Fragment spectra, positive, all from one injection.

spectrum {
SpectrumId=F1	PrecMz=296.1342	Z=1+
164.0941 <100> C7H10N5+
161.1087 <48> C10H13N2+
165.0974 <15>
162.0781 <5>
162.1122 <5>
}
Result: Likely formula C12H17N5O4 ([M+H]+, ion C12H18N5O4+). Observed at 168 s.
Structure candidates for C12H17N5O4 [M+H]+, most likely first: N6,N6-Dimethyladenosine, CN(C)c1ncnc2c1ncn2C1OC(CO)C(O)C1O: 0.38; none of these: 0.62

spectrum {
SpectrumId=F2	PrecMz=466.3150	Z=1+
337.2517 <100> C24H33O+
412.2833 <70> C26H38NO3+
319.2416 <63> C24H31+
209.1326 <46> C16H17+
227.1431 <39> C16H19O+
213.1641 <30> C16H21+
413.2867 <27>
338.2553 <26>
199.1488 <25> C15H19+
158.0827 <21> C7H12NO3+ (piece *C(C)CCC(=O)NCC(=O)O)
227.1794 <20> C17H23+
320.2448 <17>
225.1644 <13> C17H21+
185.1337 <12> C14H17+
211.1485 <11> C16H19+
159.1184 <11> C12H15+
228.1470 <11>
241.1951 <10> C18H25+
}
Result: glycocholic acid, C26H43NO6, [M+H]+, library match (level 2). SMILES C12C(O)CC3CC(O)CCC3(C)C1CC(O)C1(C)C(C(C)CCC(=O)NCC(=O)O)CCC21. Observed at 591 s.

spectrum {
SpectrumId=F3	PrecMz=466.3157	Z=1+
337.2522 <100> C24H33O+
412.2834 <71> C26H38NO3+
319.2413 <70> C24H31+
209.1329 <49> C16H17+
227.1432 <43> C16H19O+
413.2872 <39> C23H41O6+
338.2552 <31>
227.1802 <27> C17H23+
213.1647 <27> C16H21+
320.2454 <24>
211.1476 <22> C16H19+
158.0828 <20> C7H12NO3+
199.1488 <17> C15H19+
171.1172 <12> C13H15+
214.1670 <12>
159.1187 <12> C12H15+
225.1644 <12> C17H21+
183.1172 <11> C14H15+
}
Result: C26H43NO6, [M+H]+: glycocholic acid or an isomer (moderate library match). C1(O)CC2C(C(O)CC3CC(O)CCC32C)C2CCC(C(C)CCC(=O)NCC(=O)O)C12C. Observed at 595 s.

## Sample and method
Sample origin: Streptomyces
Mass spectrometer: Bruker maXis ESI Quadrupole TOF
Extract: methanol, solid phase extraction
Medium: YPM agar
Material: agar culture extract
MassIVE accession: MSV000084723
